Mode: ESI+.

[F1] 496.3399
86.097=200 <C5H12N+>;104.107=863 <C5H14NO+>;125.000=80 <C2H6O4P+>;184.073=1000 <C5H15NO4P+>;313.274=30;478.329=87 <C24H49NO6P+ loss of H2O>;496.340=199 <precursor>
Annotation: lysophosphatidylcholine; LPC 16:0; C24H50NO7P; [M+H]+. RT = 616 s

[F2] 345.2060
107.050=358 <C7H7O+>;121.065=484 <C8H9O+>;171.117=270 <C13H15+>;181.086=372 <C10H13O3+>;225.128=302 <C16H17O+>;253.160=314 <C18H21O+ loss of C3H8O3>;267.174=278 <C19H23O+ loss of C2H6O3>;271.170=624 <C18H23O2+ loss of C3H6O2>;285.149=365 <C18H21O3+ loss of C3H8O>;285.185=519 <C19H25O2+ loss of C2H4O2>;295.169=264 <C20H23O2+ loss of CH6O2>;313.144=281;313.180=621 <C20H25O3+ loss of CH4O>;345.206=1000 <precursor>
Annotation: Ion formula C21H29O4+; adduct and structure open. RT = 620 s

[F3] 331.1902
95.086=228 <C7H11+>;119.086=237 <C9H11+>;133.101=248 <C10H13+>;149.060=241 <C9H9O2+>;163.112=317 <C11H15O+>;187.112=210 <C13H15O+>;197.132=298 <C15H17+>;205.123=402 <C13H17O2+>;211.148=241 <C16H19+>;239.143=383 <C17H19O+ loss of C3H8O3>;257.154=293 <C17H21O2+ loss of C3H6O2>;271.169=1000 <C18H23O2+ loss of C2H4O2>;299.164=523 <C19H23O3+ loss of CH4O>;331.190=623 <precursor>
Annotation: Ion formula C20H27O4+; adduct and structure open. RT = 623 s

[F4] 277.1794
133.101=29;135.081=33;137.060=66 <C8H9O2+>;161.060=38;161.096=1000 <C11H13O+>;163.075=78 <C10H11O2+>;165.055=326 <C9H9O3+>;175.112=265 <C12H15O+>;179.107=183 <C11H15O2+ loss of C6H10O>;193.122=31;203.107=714 <C13H15O2+ loss of C4H10O>;219.138=90 <C14H19O2+ loss of C3H6O>;221.117=751 <C13H17O3+ loss of C4H8>;277.180=136 <precursor>
Annotation: Ion formula C17H25O3+; adduct and structure open. RT = 622 s

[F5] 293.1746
95.086=55 <C7H11+>;101.060=848 <C5H9O2+>;107.086=44 <C8H11+>;109.102=50 <C8H13+>;121.102=43 <C9H13+>;129.055=1000 <C6H9O3+>;133.101=47 <C10H13+>;145.101=48 <C11H13+>;159.117=50 <C12H15+>;191.107=203 <C12H15O2+>;219.138=50 <C14H19O2+ loss of C3H6O2>;233.154=855 <C15H21O2+ loss of C2H4O2>;261.149=934 <C16H21O3+ loss of CH4O>;261.183=43
Annotation: Ion C17H25O4+, likely [M+H]+ of C17H24O4; structure open. RT = 637 s.
Candidates for C17H24O4 [M+H]+, with the chance of each: COC(=O)CCCC(=O)c1cc(C(C)C)c(OC)cc1C (11%) | methyl 5-(4-ethoxy-2,3,6-trimethylphenyl)-5-oxopentanoate, CCOc1cc(C)c(C(=O)CCCC(=O)OC)c(C)c1C (6%) | not listed (83%)

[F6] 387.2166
93.070=306 <C7H9+>;95.086=290 <C7H11+>;105.070=361 <C8H9+>;107.086=417 <C8H11+>;119.086=458 <C9H11+>;133.101=361 <C10H13+>;161.096=300 <C11H13O+>;239.143=300 <C17H19O+>;253.123=282 <C17H17O2+>;267.175=335 <C19H23O+>;295.169=419 <C20H23O2+ loss of C3H8O3>;327.196=364 <C21H27O3+ loss of C2H4O2>;355.191=645 <C22H27O4+ loss of CH4O>;387.216=1000 <precursor>
Annotation: Ion formula C23H31O5+; adduct and structure open. RT = 619 s

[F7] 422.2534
109.102=61 <C8H13+>;115.076=655 <C6H11O2+>;143.070=1000 <C7H11O3+>;163.112=66 <C11H15O+>;169.086=112 <C9H13O3+>;187.112=662 <C13H15O+>;195.102=67 <C11H15O3+>;203.107=77 <C13H15O2+>;215.107=85 <C14H15O2+>;223.096=120 <C12H15O4+>;247.133=129 <C15H19O3+>;313.180=437 <C20H25O3+>;341.175=63 <C21H25O4+ loss of C2H11NO2>;345.206=565 <C21H29O4+ loss of C2H7NO2>
Annotation: Ion C23H36NO6+, likely [M+NH4]+ of C23H32O6; structure open. RT = 628 s

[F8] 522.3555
81.070=21;86.097=211 <C5H12N+>;95.086=31;104.107=813 <C5H14NO+>;107.086=29;109.101=23;119.086=27;121.101=22;125.000=84 <C2H6O4P+>;133.101=32;184.073=1000 <C5H15NO4P+>;473.252=22;504.345=86 <C26H51NO6P+ loss of H2O>;522.356=176 <precursor>
Annotation: [M+H]+ of LPC 18:1, C26H52NO7P (rule-based lipid annotation). RT = 623 s

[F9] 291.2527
85.102=176 <C6H13+>;89.060=1000;107.071=58 <C4H11O3+>;133.086=149;135.081=41;151.097=491 <C6H15O4+>;171.117=43;175.075=68;175.112=100;231.015=50;231.138=130;231.173=41;233.154=98;259.133=54
Annotation: Ion C16H35O4+, likely [M+H]+ of C16H34O4; structure open. RT = 620 s.
Candidates for C16H34O4 [M+H]+, with the chance of each: 2-[2-(2-decoxyethoxy)ethoxy]ethanol, CCCCCCCCCCOCCOCCOCCO (30%) | 2-[2-[2-(8-methylnonoxy)ethoxy]ethoxy]ethanol, CC(C)CCCCCCCOCCOCCOCCO (16%) | 2-[2-[2-(7-methylnonoxy)ethoxy]ethoxy]ethanol, CCC(C)CCCCCCOCCOCCOCCO (6%) | 2-[2-[2-(3-methylnonoxy)ethoxy]ethoxy]ethanol, CCCCCCC(C)CCOCCOCCOCCO (6%) | not listed (42%)

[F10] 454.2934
95.086=354 <C7H11+>;107.086=339 <C8H11+>;119.086=589 <C9H11+>;133.101=432 <C10H13+>;159.117=367 <C12H15+>;271.170=351;277.121=450;303.196=354 <C19H27O3+>;313.273=1000 <C19H37O3+>;327.160=392;345.170=454;355.193=355;373.162=404;405.184=444
Annotation: Lipid: LPE 16:0 (C21H44NO7P, [M+H]+). RT = 613 s

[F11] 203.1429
119.086=33 <C9H11+ loss of C5H8O>;133.101=8;143.086=14 <C11H11+ loss of C3H8O>;145.101=10;155.085=13;156.093=10;157.101=68 <C12H13+ loss of C2H6O>;159.117=13 <C12H15+ loss of C2H4O>;161.096=57 <C11H13O+ loss of C3H6>;161.132=27 <C12H17+ loss of C2H2O>;170.109=142 <C13H14+•>;175.112=10;185.132=321 <C14H17+ loss of H2O>;203.143=1000 <precursor>
Annotation: Ion formula C14H19O+; adduct and structure open. RT = 622 s

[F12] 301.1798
109.102=1000 <C8H13+>;133.101=952 <C10H13+>;171.117=149 <C13H15+>;189.091=424 <C12H13O2+>;199.148=127 <C15H19+>;213.128=139 <C15H17O+ loss of C4H8O2>;223.148=155 <C17H19+ loss of C2H6O3>;227.143=167;241.123=308 <C16H17O2+ loss of C3H8O>;241.159=298 <C17H21O+ loss of C2H4O2>;245.153=192 <C16H21O2+ loss of C3H4O>;269.154=255 <C18H21O2+ loss of CH4O>;287.164=398 <C18H23O3+ loss of CH2>;301.180=621 <precursor>
Annotation: Ion formula C19H25O3+; adduct and structure open. RT = 629 s

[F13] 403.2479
95.086=672 <C7H11+>;105.070=260 <C8H9+>;107.086=188 <C8H11+>;109.102=230 <C8H13+>;119.086=200 <C9H11+>;131.086=156 <C10H11+>;133.101=1000 <C10H13+>;137.096=298 <C9H13O+>;149.096=189 <C10H13O+>;151.075=217 <C9H11O2+>;161.133=476 <C12H17+>;169.086=406 <C9H13O3+>;177.091=171 <C11H13O2+>;195.102=180 <C11H15O3+>
Annotation: Ion formula C24H35O5+; adduct and structure open. RT = 628 s

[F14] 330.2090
81.070=67 <C6H9+>;90.056=489 <C3H8NO2+>;95.086=83 <C7H11+>;127.058=93 <C7H11S+>;135.117=146 <C10H15+>;169.105=1000 <C10H17S+>;186.131=97 <C10H20NS+>;229.126=354 <C12H21O2S+>;246.152=153 <C12H24NO2S+ loss of C5H8O>;270.156=65;270.189=157 <C15H28NOS+ loss of C2H4O2>;298.188=144;312.254=72;330.213=141 <precursor>
Annotation: Ion C17H32NO3S+, likely [M+H]+ of C17H31NO3S; structure open. RT = 627 s

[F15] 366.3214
85.102=144 <C6H13+>;89.060=1000;107.071=71 <C4H11O3+>;133.086=549;151.097=132 <C6H15O4+>;177.112=102;195.123=944 <C8H19O5+>;349.295=110 <C19H41O5+ loss of NH3>
Annotation: Ion C19H44NO5+, likely [M+NH4]+ of C19H40O5; structure open. Likely class: Organooxygen compounds. RT = 637 s.
Candidates for C19H40O5 [M+NH4]+, with the chance of each: 2-[2-[2-(2-undecoxyethoxy)ethoxy]ethoxy]ethanol, CCCCCCCCCCCOCCOCCOCCOCCO (49%) | not listed (51%)

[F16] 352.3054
85.102=179 <C6H13+>;89.060=1000;107.071=63 <C4H11O3+>;133.086=471;151.097=74 <C6H15O4+>;177.112=105;195.123=571 <C8H19O5+>;201.128=56;243.138=62;275.165=70;285.185=48;303.196=42;317.211=39;335.280=324 <C18H39O5+ loss of NH3>
Annotation: Ion C18H42NO5+, likely [M+NH4]+ of C18H38O5; structure open. Likely class: Organooxygen compounds. RT = 622 s.
Candidates for C18H38O5 [M+NH4]+, with the chance of each: 2-[2-[2-(2-decoxyethoxy)ethoxy]ethoxy]ethanol, CCCCCCCCCCOCCOCCOCCOCCO (37%) | 2-[2-[2-[2-(8-methylnonoxy)ethoxy]ethoxy]ethoxy]ethanol, CC(C)CCCCCCCOCCOCCOCCOCCO (5%) | not listed (58%)

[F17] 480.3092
81.071=179 <C6H9+>;93.070=136 <C7H9+>;95.086=180 <C7H11+>;107.086=182 <C8H11+>;109.102=180 <C8H13+>;119.086=168 <C9H11+>;121.102=170 <C9H13+>;133.101=190 <C10H13+>;159.117=136 <C12H15+>;187.112=150 <C13H15O+>;283.170=223;311.164=222;339.289=1000 <C21H39O3+>;431.197=148
Annotation: Level 3: LPE 18:1 | C23H46NO7P | [M+H]+. The chain is known only by its carbons and double bonds. RT = 619 s

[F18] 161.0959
91.055=47 <C7H7+ loss of C4H6O>;93.070=23 <C7H9+ loss of C4H4O>;105.070=241 <C8H9+ loss of C3H4O>;115.055=13 <C9H7+ loss of C2H6O>;117.070=14 <C9H9+ loss of C2H4O>;119.086=17 <C9H11+ loss of C2H2O>;121.065=28 <C8H9O+ loss of C3H4>;128.062=22;131.086=36 <C10H11+ loss of CH2O>;133.065=32;133.101=240 <C10H13+ loss of CO>;143.086=13 <C11H11+ loss of H2O>;146.073=81 <C10H10O+•>;161.096=1000 <precursor>
Annotation: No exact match. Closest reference: 4-Phenyl-3-buten-2-one, CC(=O)C=Cc1ccccc1 ([M+H]+ 147.0804), shifted by +14.0157 (+CH2). Likely C11H12O, observed as [M+H]+. Likely change: one more CH2 (methylated form or homolog). The scaffold is a hypothesis. RT = 621 s

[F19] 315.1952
119.086=219 <C9H11+>;145.101=497 <C11H13+>;159.117=413 <C12H15+>;187.112=268 <C13H15O+>;195.117=239 <C15H15+>;201.164=498 <C15H21+>;213.128=230 <C15H17O+>;227.143=219 <C16H19O+ loss of C4H8O2>;247.169=1000 <C16H23O2+ loss of C4H4O>;255.135=385;255.173=277;283.144=511;297.185=314 <C20H25O2+ loss of H2O>;315.196=806 <precursor>
Annotation: Ion formula C20H27O3+; adduct and structure open. RT = 615 s

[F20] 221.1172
95.086=165 <C7H11+>;107.086=301 <C8H11+>;119.086=231 <C9H11+>;123.117=169 <C9H15+ loss of C4H2O3>;147.081=198 <C10H11O+ loss of C3H6O2>;153.091=791 <C9H13O2+ loss of C4H4O>;161.096=632 <C11H13O+ loss of C2H4O2>;165.055=434 <C9H9O3+ loss of C4H8>;165.091=1000 <C10H13O2+ loss of C3H4O>;179.107=382 <C11H15O2+ loss of C2H2O>;179.143=232;193.159=932;203.143=319;221.120=400 <precursor>
Annotation: Ion formula C13H17O3+; adduct and structure open. RT = 628 s

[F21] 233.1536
107.086=73 <C8H11+>;109.029=491 <C6H5O2+>;121.065=91 <C8H9O+>;123.117=74 <C9H15+>;131.086=112 <C10H11+>;145.101=165 <C11H13+ loss of C4H8O2>;159.081=67 <C11H11O+ loss of C4H10O>;159.117=154 <C12H15+ loss of C3H6O2>;173.097=101;173.132=549 <C13H17+ loss of C2H4O2>;177.091=139 <C11H13O2+ loss of C4H8>;191.143=109 <C13H19O+ loss of C2H2O>;201.128=95 <C14H17O+ loss of CH4O>;233.154=1000 <precursor>
Annotation: Ion formula C15H21O2+; adduct and structure open. RT = 630 s

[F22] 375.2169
81.071=436 <C6H9+>;95.086=341 <C7H11+>;107.086=378 <C8H11+>;119.086=462 <C9H11+>;121.101=440 <C9H13+>;133.101=452 <C10H13+>;143.070=524 <C7H11O3+>;157.101=1000 <C12H13+>;283.170=904 <C19H23O2+ loss of C3H8O3>;301.181=628 <C19H25O3+ loss of C3H6O2>;311.164=396 <C20H23O3+ loss of C2H8O2>;315.196=572 <C20H27O3+ loss of C2H4O2>;343.190=552 <C21H27O4+ loss of CH4O>;375.216=465 <precursor>
Annotation: Ion formula C22H31O5+; adduct and structure open. RT = 631 s

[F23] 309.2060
115.039=269 <C5H7O3+>;133.101=240 <C10H13+>;137.060=1000 <C8H9O2+>;161.096=183 <C11H13O+>;165.055=168 <C9H9O3+>;175.112=171 <C12H15O+>;179.107=200 <C11H15O2+>;193.122=430 <C12H17O2+>;221.116=298;249.186=245 <C16H25O2+ loss of C2H4O2>;253.144=167 <C14H21O4+ loss of C4H8>;277.180=568 <C17H25O3+ loss of CH4O>;281.212=190 <C17H29O3+ loss of CO>;295.191=258 <C17H27O4+ loss of CH2>
Annotation: Ion formula C18H29O4+; adduct and structure open. RT = 634 s

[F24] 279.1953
131.086=52 <C10H11+>;145.101=216 <C11H13+>;159.117=204 <C12H15+>;161.096=61 <C11H13O+>;162.100=64;163.101=59;191.107=133 <C12H15O2+ loss of C5H12O>;201.164=234 <C15H21+ loss of C2H6O3>;205.122=63 <C13H17O2+ loss of C4H10O>;219.174=91 <C15H23O+ loss of C2H4O2>;223.123=75;247.169=1000 <C16H23O2+ loss of CH4O>;251.143=94;279.198=44 <precursor>
Annotation: Ion formula C17H27O3+; adduct and structure open. RT = 621 s

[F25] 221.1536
107.086=110 <C8H11+>;119.086=91 <C9H11+>;123.117=73 <C9H15+ loss of C5H6O2>;147.081=69 <C10H11O+ loss of C4H10O>;153.091=286 <C9H13O2+ loss of C5H8>;161.096=278 <C11H13O+ loss of C3H8O>;165.055=188;165.091=355 <C10H13O2+ loss of C4H8>;175.112=67 <C12H15O+ loss of C2H6O>;179.107=156 <C11H15O2+ loss of C3H6>;179.143=86 <C12H19O+ loss of C2H2O>;193.159=398 <C13H21O+ loss of CO>;203.143=116 <C14H19O+ loss of H2O>;221.154=1000 <precursor>
Annotation: Ion C14H21O2+, likely [M+H]+ of C14H20O2; structure open. RT = 628 s

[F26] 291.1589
81.071=37 <C6H9+>;95.086=45 <C7H11+>;119.086=45 <C9H11+>;147.117=44 <C11H15+>;153.055=66 <C8H9O3+>;154.058=55;157.102=38 <C12H13+>;171.117=49 <C13H15+>;231.139=51 <C15H19O2+ loss of C2H4O2>;231.174=56;234.089=87 <C13H14O4+•>;259.169=73;273.185=66;291.160=1000 <precursor>
Annotation: Ion C17H23O4+, likely [M+H]+ of C17H22O4; structure open. RT = 631 s

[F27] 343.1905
81.070=479 <C6H9+>;109.065=404 <C7H9O+>;119.086=388 <C9H11+>;133.101=396 <C10H13+>;157.101=524 <C12H13+>;163.075=500 <C10H11O2+>;209.132=402 <C16H17+>;223.149=523 <C17H19+>;251.143=433 <C18H19O+ loss of C3H8O3>;265.159=388 <C19H21O+ loss of C2H6O3>;269.154=803 <C18H21O2+ loss of C3H6O2>;283.170=830 <C19H23O2+ loss of C2H4O2>;311.165=919 <C20H23O3+ loss of CH4O>;343.190=1000 <precursor>
Annotation: Ion formula C21H27O4+; adduct and structure open. RT = 631 s

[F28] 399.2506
83.086=258 <C6H11+>;98.985=226 <H4O4P+>;101.096=256 <C6H13O+>;125.000=73 <C2H6O4P+>;143.010=188 <C2H8O5P+>;199.073=1000 <C6H16O5P+>;225.088=22 <C8H18O5P+>;243.099=33 <C8H20O6P+>;299.162=344 <C12H28O6P+>;399.252=46 <precursor>
Annotation: [M+H]+ of Tri(butoxyethyl)phosphate (C18H39O7P); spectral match. O(CCOCCCC)P(=O)(OCCOCCCC)OCCOCCCC. Belongs to Organic acids and derivatives > Organic phosphoric acids and derivatives. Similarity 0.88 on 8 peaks. RT = 624 s

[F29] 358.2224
161.132=128 <C12H17+>;185.133=109 <C14H17+>;189.128=193 <C13H17O+>;217.122=177;221.154=323 <C14H21O2+>;231.138=227 <C15H19O2+>;249.148=246 <C15H21O3+>;259.133=112 <C16H19O3+ loss of C2H13NO3>;263.165=141 <C16H23O3+ loss of C2H9NO3>;269.248=163;277.144=148 <C16H21O4+ loss of C2H11NO2>;281.176=597 <C16H25O4+ loss of C2H7NO2>;309.170=1000 <C17H25O5+ loss of CH7NO>;341.197=374 <C18H29O6+ loss of NH3>
Annotation: Ion C18H32NO6+, likely [M+NH4]+ of C18H28O6; structure open. RT = 613 s

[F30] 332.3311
91.055=408 <C7H7+>;101.060=14;111.044=13;119.086=9;129.055=13;147.065=10;171.100=8;202.115=10;240.269=261 <C16H34N+ loss of C7H8>;283.130=10;332.331=1000 <precursor>
Annotation: [M]+ of C23H42N: Benzyl-dimethyl-tetradecylammonium, CCCCCCCCCCCCCC[N+](C)(C)Cc1ccccc1, or an isomer much like it. Likely class: Benzene and substituted derivatives. RT = 627 s.
Candidates for C23H42N [M]+, with the chance of each: Benzyl-dimethyl-tetradecylammonium, CCCCCCCCCCCCCC[N+](C)(C)Cc1ccccc1 (96%) | not listed (4%)

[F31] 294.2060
161.096=403 <C11H13O+>;165.055=210 <C9H9O3+>;175.112=104 <C12H15O+>;179.107=102 <C11H15O2+>;203.107=426;221.117=1000 <C13H17O3+ loss of C4H11N>;277.180=25
Annotation: Ion formula C17H28NO3+; adduct and structure open. Likely class: Benzene and substituted derivatives. RT = 621 s

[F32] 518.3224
86.097=141 <C5H12N+>;95.086=26 <C7H11+>;104.107=1000 <C5H14NO+>;109.101=22 <C8H13+>;146.982=163 <C2H5NaO4P+>;313.273=105 <C19H37O3+>;459.248=636 <C21H41NaO7P+ loss of C3H9N>;518.323=167 <precursor>
Annotation: [M+Na]+ of LPC 16:0, C24H50NO7P; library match, given at the level the spectrum supports. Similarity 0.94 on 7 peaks. RT = 614 s

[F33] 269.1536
81.070=81 <C6H9+>;93.071=58 <C7H9+>;95.086=111 <C7H11+>;107.086=63 <C8H11+>;109.065=74 <C7H9O+>;109.101=78 <C8H13+>;135.117=65 <C10H15+>;181.101=82 <C14H13+ loss of C4H8O2>;195.117=70 <C15H15+ loss of C3H6O2>;209.133=129 <C16H17+ loss of C2H4O2>;213.128=59 <C15H17O+ loss of C3H4O>;223.149=68 <C17H19+ loss of CH2O2>;254.130=131 <C17H18O2+•>;269.154=1000 <precursor>
Annotation: Ion formula C18H21O2+; adduct and structure open. May be an in-source fragment. RT = 623 s

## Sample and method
Source given for the study: environmental samples
Mass spectrometer: Q Exactive
Preparation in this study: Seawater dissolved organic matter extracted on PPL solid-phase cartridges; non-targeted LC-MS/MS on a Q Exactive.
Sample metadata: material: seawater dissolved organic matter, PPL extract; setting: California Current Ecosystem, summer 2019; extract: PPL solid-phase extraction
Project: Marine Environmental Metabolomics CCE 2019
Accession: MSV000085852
